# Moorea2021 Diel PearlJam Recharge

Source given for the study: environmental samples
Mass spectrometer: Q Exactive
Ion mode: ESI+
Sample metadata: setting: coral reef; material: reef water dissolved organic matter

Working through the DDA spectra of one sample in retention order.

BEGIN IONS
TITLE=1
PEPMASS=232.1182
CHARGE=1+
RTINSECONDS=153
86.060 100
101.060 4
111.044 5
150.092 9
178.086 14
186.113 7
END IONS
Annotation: Likely formula C10H17NO5 ([M+H]+, ion C10H18NO5+). Likely class: Carboxylic acids and derivatives. (p = 0.99).
Ranked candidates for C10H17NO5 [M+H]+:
  6-(3-carboxypropylamino)-6-oxohexanoic acid, O=C(O)CCCCC(=O)NCCCC(=O)O (in silico), p=0.15
  none of these, p=0.85
Peak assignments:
  186.113 C9H16NO3+ (CH2O2 lost)
  178.086 C10H12NO2+ (3 H2O lost)
  150.092 C9H12NO+ (CH6O4 lost)
  111.044 C6H7O2+ (C4H11NO3 lost)
  101.060 C5H9O2+ (C5H9NO3 lost)
  86.060 C4H8NO+ (C6H10O4 lost)

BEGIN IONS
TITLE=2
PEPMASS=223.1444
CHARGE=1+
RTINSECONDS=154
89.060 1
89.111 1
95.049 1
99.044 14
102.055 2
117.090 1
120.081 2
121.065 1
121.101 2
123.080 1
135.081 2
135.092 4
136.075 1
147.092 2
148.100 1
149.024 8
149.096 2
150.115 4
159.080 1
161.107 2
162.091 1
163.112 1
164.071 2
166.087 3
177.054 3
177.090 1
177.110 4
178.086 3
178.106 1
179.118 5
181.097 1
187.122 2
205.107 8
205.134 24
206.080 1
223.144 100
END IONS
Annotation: Ion formula C12H19N2O2+; adduct and structure open. (p = 0.99).
Peak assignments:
  223.144 C12H19N2O2+ precursor
  205.134 C12H17N2O+ (H2O lost)
  187.122 C12H15N2+ (2 H2O lost)
  181.097 C9H13N2O2+ (C3H6 lost)
  179.118 C10H15N2O+ (C2H4O lost)
  178.086 C10H12NO2+ (C2H7N lost)
  166.087 C9H12NO2+ (C3H7N lost)
  164.071 C9H10NO2+ (C3H9N lost)
  163.112 C11H15O+ (CH4N2O lost)
  162.091 C10H12NO+ (C2H7NO lost)
  161.107 C10H13N2+ (C2H6O2 lost)
  159.080 C11H11O+ (CH8N2O lost)
  150.115 C9H14N2+•
  149.096 C10H13O+ (C2H6N2O lost)
  147.092 C9H11N2+ (C3H8O2 lost)
  136.075 C8H10NO+ (C4H9NO lost)
  135.092 C8H11N2+ (C4H8O2 lost)
  135.081 C9H11O+ (C3H8N2O lost)
  123.080 C8H11O+ (C4H8N2O lost)
  121.101 C9H13+ (C3H6N2O2 lost)
  121.065 C8H9O+ (C4H10N2O lost)
  120.081 C8H10N+ (C4H9NO2 lost)
  117.090 C6H13O2+ (C6H6N2 lost)
  102.055 C4H8NO2+ (C8H11N lost)
  99.044 C5H7O2+ (C7H12N2 lost)
  95.049 C6H7O+ (C6H12N2O lost)

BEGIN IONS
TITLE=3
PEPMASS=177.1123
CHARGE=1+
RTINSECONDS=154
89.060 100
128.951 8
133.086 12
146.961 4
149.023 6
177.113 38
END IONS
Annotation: Ion formula C8H17O4+; adduct and structure open. (p = 0.98).
Peak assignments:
  177.113 C8H17O4+ precursor
  133.086 C6H13O3+ (C2H4O lost)
  89.060 C4H9O2+ (C4H8O2 lost)

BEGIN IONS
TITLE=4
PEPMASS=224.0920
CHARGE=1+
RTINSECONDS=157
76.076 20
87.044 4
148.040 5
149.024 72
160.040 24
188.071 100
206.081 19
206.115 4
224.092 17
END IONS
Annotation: Likely formula C11H13NO4 ([M+H]+, ion C11H14NO4+). Likely class: Benzene and substituted derivatives. (p = 1.00).
Ranked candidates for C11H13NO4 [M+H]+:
  2-(2-hydroxypropylcarbamoyl)benzoic acid, CC(O)CNC(=O)c1ccccc1C(=O)O, p=0.13
  none of these, p=0.87
Peak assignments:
  224.092 C11H14NO4+ precursor
  206.081 C11H12NO3+ (H2O lost)
  188.071 C11H10NO2+ (2 H2O lost)
  160.040 C9H6NO2+ (C2H8O2 lost)
  149.024 C8H5O3+ (C3H9NO lost)
  148.040 C8H6NO2+ (C3H8O2 lost)
  87.044 C4H7O2+ (C7H7NO2 lost)
  76.076 C3H10NO+ (C8H4O3 lost)

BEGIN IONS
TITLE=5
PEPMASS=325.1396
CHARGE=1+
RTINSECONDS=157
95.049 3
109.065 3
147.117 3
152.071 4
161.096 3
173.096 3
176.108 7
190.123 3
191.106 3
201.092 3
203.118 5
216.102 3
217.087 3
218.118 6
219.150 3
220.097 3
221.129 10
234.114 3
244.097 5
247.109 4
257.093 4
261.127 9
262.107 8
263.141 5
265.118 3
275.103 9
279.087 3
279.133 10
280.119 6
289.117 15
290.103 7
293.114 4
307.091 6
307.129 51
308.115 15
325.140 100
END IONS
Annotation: Ion formula C15H21N2O6+; adduct and structure open. (p = 0.99).
Peak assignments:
  325.140 C15H21N2O6+ precursor
  307.129 C15H19N2O5+ (H2O lost)
  293.114 C14H17N2O5+ (CH4O lost)
  290.103 C15H16NO5+ (H2O + NH3 lost)
  280.119 C14H18NO5+ (CH3NO lost)
  279.133 C14H19N2O4+ (CH2O2 lost)
  279.087 C14H15O6+ (CH6N2 lost)
  275.103 C14H15N2O4+ (CH6O2 lost)
  265.118 C13H17N2O4+ (C2H4O2 lost)
  262.107 C14H16NO4+ (CH5NO2 lost)
  257.093 C14H13N2O3+ (CH8O3 lost)
  247.109 C13H15N2O3+ (C2H6O3 lost)
  244.097 C14H14NO3+ (CH7NO3 lost)
  234.114 C13H16NO3+ (C2H5NO3 lost)
  221.129 C12H17N2O2+ (C3H4O4 lost)
  220.097 C12H14NO3+ (C3H7NO3 lost)
  219.150 C13H19N2O+ (C2H2O5 lost)
  218.118 C13H16NO2+ (C2H5NO4 lost)
  216.102 C13H14NO2+ (C2H7NO4 lost)
  203.118 C12H15N2O+ (C3H6O5 lost)
  201.092 C13H13O2+ (C2H8N2O4 lost)
  190.123 C12H16NO+ (C3H5NO5 lost)
  176.108 C11H14NO+ (C4H7NO5 lost)
  173.096 C12H13O+ (C3H8N2O5 lost)
  161.096 C11H13O+ (C4H8N2O5 lost)
  152.071 C8H10NO2+ (C7H11NO4 lost)
  147.117 C11H15+ (C4H6N2O6 lost)
  109.065 C7H9O+
  95.049 C6H7O+

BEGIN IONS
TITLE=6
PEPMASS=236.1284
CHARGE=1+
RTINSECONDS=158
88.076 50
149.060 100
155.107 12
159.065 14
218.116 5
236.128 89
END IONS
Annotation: Likely formula C13H17NO3 ([M+H]+, ion C13H18NO3+). (p = 0.97).
Peak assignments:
  236.128 C13H18NO3+ precursor
  155.107 C9H15O2+ (C4H3NO lost)
  149.060 C9H9O2+ (C4H9NO lost)
  88.076 C4H10NO+ (C9H8O2 lost)

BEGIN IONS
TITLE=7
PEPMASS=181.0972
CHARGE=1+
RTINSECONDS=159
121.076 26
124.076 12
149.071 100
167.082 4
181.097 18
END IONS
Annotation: Ion formula C9H13N2O2+; adduct and structure open. (p = 1.00).
Peak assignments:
  181.097 C9H13N2O2+ precursor
  167.082 C8H11N2O2+ (CH2 lost)
  149.071 C8H9N2O+ (CH4O lost)
  124.076 C7H10NO+ (C2H3NO lost)
  121.076 C7H9N2+ (C2H4O2 lost)

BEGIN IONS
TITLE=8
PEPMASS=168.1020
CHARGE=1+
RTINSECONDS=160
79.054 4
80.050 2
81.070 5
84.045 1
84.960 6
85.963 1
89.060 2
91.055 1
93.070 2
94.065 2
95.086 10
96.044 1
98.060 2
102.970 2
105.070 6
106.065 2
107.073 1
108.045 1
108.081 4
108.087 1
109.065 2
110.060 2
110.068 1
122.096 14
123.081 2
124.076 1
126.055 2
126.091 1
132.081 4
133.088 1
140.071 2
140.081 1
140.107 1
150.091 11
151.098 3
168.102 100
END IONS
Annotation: Likely formula C9H13NO2 ([M+H]+, ion C9H14NO2+). (p = 0.83).
Peak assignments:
  168.102 C9H14NO2+ precursor
  150.091 C9H12NO+ (H2O lost)
  140.107 C8H14NO+ (CO lost)
  140.071 C7H10NO2+ (C2H4 lost)
  132.081 C9H10N+ (2 H2O lost)
  126.091 C7H12NO+ (C2H2O lost)
  126.055 C6H8NO2+ (C3H6 lost)
  124.076 C7H10NO+ (C2H4O lost)
  123.081 C8H11O+ (CH3NO lost)
  122.096 C8H12N+ (CH2O2 lost)
  110.060 C6H8NO+ (C3H6O lost)
  109.065 C7H9O+ (C2H5NO lost)
  108.081 C7H10N+ (C2H4O2 lost)
  108.045 C6H6NO+ (C3H8O lost)
  106.065 C7H8N+ (C2H6O2 lost)
  105.070 C8H9+ (CH5NO2 lost)
  98.060 C5H8NO+ (C4H6O lost)
  96.044 C5H6NO+ (C4H8O lost)
  95.086 C7H11+ (C2H3NO2 lost)
  94.065 C6H8N+ (C3H6O2 lost)
  93.070 C7H9+ (C2H5NO2 lost)
  91.055 C7H7+ (C2H7NO2 lost)
  84.045 C4H6NO+ (C5H8O lost)
  81.070 C6H9+ (C3H5NO2 lost)
  80.050 C5H6N+ (C4H8O2 lost)
  79.054 C6H7+ (C3H7NO2 lost)

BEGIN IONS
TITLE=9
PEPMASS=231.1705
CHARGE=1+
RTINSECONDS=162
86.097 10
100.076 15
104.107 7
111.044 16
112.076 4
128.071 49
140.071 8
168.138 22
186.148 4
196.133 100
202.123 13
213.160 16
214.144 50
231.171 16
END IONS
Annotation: Ion formula C11H23N2O3+; adduct and structure open. (p = 1.00).
Ranked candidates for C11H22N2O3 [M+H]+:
  NC(=O)CCCCC(=O)NCCCCCO (in silico), p=0.14
  none of these, p=0.86
Peak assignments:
  231.171 C11H23N2O3+ precursor
  214.144 C11H20NO3+ (NH3 lost)
  213.160 C11H21N2O2+ (H2O lost)
  196.133 C11H18NO2+ (H2O + NH3 lost)
  186.148 C10H20NO2+ (CH3NO lost)
  168.138 C10H18NO+ (CH5NO2 lost)
  128.071 C6H10NO2+ (C5H13NO lost)
  112.076 C6H10NO+ (C5H13NO2 lost)
  111.044 C6H7O2+ (C5H16N2O lost)
  104.107 C5H14NO+ (C6H9NO2 lost)
  100.076 C5H10NO+ (C6H13NO2 lost)
  86.097 C5H12N+ (C6H11NO3 lost)

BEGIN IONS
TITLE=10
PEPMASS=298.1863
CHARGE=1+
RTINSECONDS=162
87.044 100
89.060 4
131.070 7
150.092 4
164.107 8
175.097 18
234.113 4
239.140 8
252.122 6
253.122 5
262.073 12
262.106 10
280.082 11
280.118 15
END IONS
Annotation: Likely formula C12H24O7 ([M+NH4]+, ion C12H28NO7+). (p = 0.94).
Peak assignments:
  164.107 C10H14NO+ (C2H14O6 lost)
  150.092 C9H12NO+ (C3H16O6 lost)
  131.070 C6H11O3+ (C6H17NO4 lost)
  89.060 C4H9O2+
  87.044 C4H7O2+

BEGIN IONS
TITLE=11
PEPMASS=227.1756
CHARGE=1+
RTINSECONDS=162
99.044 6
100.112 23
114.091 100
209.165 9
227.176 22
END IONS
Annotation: Ion formula C12H23N2O2+; adduct and structure open. (p = 0.99).
Peak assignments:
  227.176 C12H23N2O2+ precursor
  209.165 C12H21N2O+ (H2O lost)
  114.091 C6H12NO+ (C6H11NO lost)
  100.112 C6H14N+ (C6H9NO2 lost)
  99.044 C5H7O2+ (C7H16N2 lost)

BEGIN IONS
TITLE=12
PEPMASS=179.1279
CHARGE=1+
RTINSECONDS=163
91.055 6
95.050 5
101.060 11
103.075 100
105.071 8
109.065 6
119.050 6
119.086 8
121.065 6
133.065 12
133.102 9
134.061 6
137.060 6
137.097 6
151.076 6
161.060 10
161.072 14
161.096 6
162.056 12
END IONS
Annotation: Likely formula C8H18O4 ([M+H]+, ion C8H19O4+). (p = 0.96).
Ranked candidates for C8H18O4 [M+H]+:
  2-(2-(2-ethoxyethoxy)ethoxy)ethanol, COCCOCCOCCOC, p=0.13
  3-[3-(2-hydroxyethoxy)propoxy]propan-1-ol, OCCCOCCCOCCO, p=0.04
  none of these, p=0.83
Peak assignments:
  109.065 C7H9O+ (CH10O3 lost)
  103.075 C5H11O2+ (C3H8O2 lost)
  101.060 C5H9O2+ (C3H10O2 lost)
  95.050 C6H7O+ (C2H12O3 lost)
  91.055 C7H7+ (CH12O4 lost)
